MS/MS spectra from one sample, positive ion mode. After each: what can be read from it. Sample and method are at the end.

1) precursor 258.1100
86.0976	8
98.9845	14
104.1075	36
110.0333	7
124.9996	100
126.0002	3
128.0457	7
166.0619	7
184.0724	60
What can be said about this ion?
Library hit: Glycero-3-phosphocholine; C8H20NO6P; [M+H]+; C[N+](C)(C)CCOP(=O)([O-])OCC(O)CO. (Lipids and lipid-like molecules / Glycerophospholipids). Eluted at 0.3 min.
Fragment ions: m/z 184.0724 C5H15NO4P+ phosphocholine head group | m/z 166.0619 C5H13NO3P+ (C3H8O3 lost) | m/z 124.9996 C2H6O4P+ (C6H15NO2 lost) | m/z 104.1075 C5H14NO+ choline | m/z 98.9845 H4O4P+ (C8H17NO2 lost)

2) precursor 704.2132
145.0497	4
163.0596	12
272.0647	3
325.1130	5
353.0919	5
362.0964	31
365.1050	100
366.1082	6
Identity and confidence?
Formula only (level 4): ion C21H43N3O21P+; adduct uncertain. Eluted at 0.4 min.
Fragment ions: m/z 325.1130 C12H21O10+ | m/z 163.0596 C6H11O5+

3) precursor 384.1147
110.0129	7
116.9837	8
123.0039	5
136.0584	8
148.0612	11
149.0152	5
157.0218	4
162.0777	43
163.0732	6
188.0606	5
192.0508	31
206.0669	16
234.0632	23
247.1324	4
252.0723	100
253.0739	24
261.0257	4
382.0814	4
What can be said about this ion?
Tentative: S-N6-succinyladenosine (C14H17N5O8, [M+H]+), O=C(O)CC(Nc1ncnc2c1ncn2C1OC(CO)C(O)C1O)C(=O)O, or a close isomer. (Nucleosides, nucleotides, and analogues / Purine nucleosides). Eluted at 0.6 min.
Fragment ions: m/z 252.0723 C9H10N5O4+ (C5H8O4 lost) | m/z 162.0777 C7H8N5+

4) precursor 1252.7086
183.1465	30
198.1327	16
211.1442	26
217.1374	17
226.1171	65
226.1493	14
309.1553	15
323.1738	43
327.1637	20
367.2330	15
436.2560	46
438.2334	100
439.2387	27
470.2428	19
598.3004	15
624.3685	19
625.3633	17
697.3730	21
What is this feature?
No annotation. Eluted at 5.0 min.

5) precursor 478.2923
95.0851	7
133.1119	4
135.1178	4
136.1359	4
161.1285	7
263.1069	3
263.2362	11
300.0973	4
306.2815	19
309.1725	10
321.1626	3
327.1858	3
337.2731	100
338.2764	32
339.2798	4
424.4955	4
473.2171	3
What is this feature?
Level 3: LPE 18:2 | C23H44NO7P | [M+H]+. Double-bond position and branching are not determined. Eluted at 6.3 min.
Fragment ions: m/z 337.2731 C21H37O3+ (C2H8NO4P lost) | m/z 263.2362 C18H31O+ | m/z 95.0851 C7H11+

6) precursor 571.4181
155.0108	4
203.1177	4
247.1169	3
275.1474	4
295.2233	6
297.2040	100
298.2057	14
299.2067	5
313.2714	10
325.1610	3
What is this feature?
The ion is C30H60NaO8+. Confidence 0.98. Eluted at 6.4 min.
Fragment ions: m/z 297.2040 C15H30NaO4+ | m/z 295.2233 C16H32NaO3+ | m/z 275.1474 C11H24NaO6+

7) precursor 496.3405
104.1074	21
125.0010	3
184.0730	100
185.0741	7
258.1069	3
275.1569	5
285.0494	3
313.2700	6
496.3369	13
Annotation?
lysophosphatidylcholine; LPC 16:0; C24H50NO7P; [M+H]+. The spectrum gives chain length, not branching or attachment site. Eluted at 6.5 min.
Fragment ions: m/z 496.3369 C24H51NO7P+ precursor | m/z 184.0730 C5H15NO4P+ | m/z 104.1074 C5H14NO+

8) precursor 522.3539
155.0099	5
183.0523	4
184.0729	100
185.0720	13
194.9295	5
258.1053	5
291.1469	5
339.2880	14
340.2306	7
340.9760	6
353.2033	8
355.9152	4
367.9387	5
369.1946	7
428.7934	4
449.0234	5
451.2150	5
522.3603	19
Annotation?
The ion is C26H53NO7P+. Confidence 0.99. Eluted at 6.7 min.
Fragment ions: m/z 522.3603 C26H53NO7P+ precursor | m/z 339.2880 C21H39O3+ (C5H14NO4P lost) | m/z 184.0729 C5H15NO4P+ | m/z 155.0099 C3H8O5P+

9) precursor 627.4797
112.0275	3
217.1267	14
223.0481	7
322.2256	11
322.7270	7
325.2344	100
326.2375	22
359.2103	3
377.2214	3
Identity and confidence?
The ion is C34H68NaO8+. Class: Glycerolipids. Confidence 0.99. Eluted at 7.1 min.
Fragment ions: m/z 325.2344 C17H34NaO4+

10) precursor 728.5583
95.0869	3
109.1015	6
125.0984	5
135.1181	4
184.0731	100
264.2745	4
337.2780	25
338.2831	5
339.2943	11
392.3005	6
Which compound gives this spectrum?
The ion is C41H79NO7P+. Confidence 0.94. Eluted at 8.3 min.
Fragment ions: m/z 337.2780 C24H35N+• | m/z 184.0731 C5H15NO4P+ | m/z 109.1015 C8H13+

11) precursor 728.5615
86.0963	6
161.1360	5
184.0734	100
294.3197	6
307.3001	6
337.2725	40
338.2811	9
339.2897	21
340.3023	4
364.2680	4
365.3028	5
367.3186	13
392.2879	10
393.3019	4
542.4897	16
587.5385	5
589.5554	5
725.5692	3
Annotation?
The ion is C41H79NO7P+. Class: Glycerophospholipids. Confidence 0.94. Eluted at 8.9 min.
Fragment ions: m/z 589.5554 C39H73O3+ (C2H6NO4P lost) | m/z 587.5385 C39H71O3+ (C2H8NO4P lost) | m/z 367.3186 C23H43O3+ | m/z 339.2897 C21H39O3+ | m/z 338.2811 C17H41NO3P+ | m/z 337.2725 C21H37O3+ | m/z 307.3001 C21H39O+ | m/z 184.0734 C5H15NO4P+ | m/z 86.0963 C5H12N+

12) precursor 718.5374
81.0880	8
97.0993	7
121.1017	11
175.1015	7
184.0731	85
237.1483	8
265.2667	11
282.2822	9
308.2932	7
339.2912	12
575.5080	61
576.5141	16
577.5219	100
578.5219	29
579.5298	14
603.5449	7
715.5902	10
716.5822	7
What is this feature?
The ion is C39H77NO8P+. Class: Glycerophospholipids. Confidence 0.99. Eluted at 9.0 min.
Fragment ions: m/z 603.5449 C36H76O4P+ (C3HNO4 lost) | m/z 577.5219 C37H69O4+ (C2H8NO4P lost) | m/z 339.2912 C24H37N+• | m/z 308.2932 C20H38NO+ | m/z 237.1483 C14H21O3+ | m/z 184.0731 C5H15NO4P+ | m/z 121.1017 C9H13+

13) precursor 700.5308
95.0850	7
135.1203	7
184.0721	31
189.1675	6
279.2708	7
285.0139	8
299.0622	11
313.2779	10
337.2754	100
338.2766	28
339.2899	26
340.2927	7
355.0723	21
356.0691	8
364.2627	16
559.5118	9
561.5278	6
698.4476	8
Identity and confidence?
The ion is C39H75NO7P+. Class: Glycerophospholipids. Confidence 0.99. Eluted at 9.7 min.
Fragment ions: m/z 339.2899 C21H39O3+ | m/z 337.2754 C21H37O3+ | m/z 313.2779 C22H35N+• | m/z 184.0721 C9H12O4+• | m/z 95.0850 C7H11+

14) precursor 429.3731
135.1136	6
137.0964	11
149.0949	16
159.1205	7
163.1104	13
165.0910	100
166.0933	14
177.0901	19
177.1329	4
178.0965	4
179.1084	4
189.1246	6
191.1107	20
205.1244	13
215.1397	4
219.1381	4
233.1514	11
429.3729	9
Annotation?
The ion is C29H49O2+. Confidence 0.99. Eluted at 10.5 min.
Fragment ions: m/z 429.3729 C29H49O2+ precursor | m/z 219.1381 C14H19O2+ | m/z 177.0901 C11H13O2+ | m/z 165.0910 C10H13O2+ | m/z 137.0964 C9H13O+

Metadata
Organism or sample type: Homo sapiens
Acquired on: maXis
Extract: methanol-water (4:1)
Method: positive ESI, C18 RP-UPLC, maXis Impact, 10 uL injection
Clinical group: healthy
Material: breast milk
Tags: breast milk, GNPS, SEED CMI
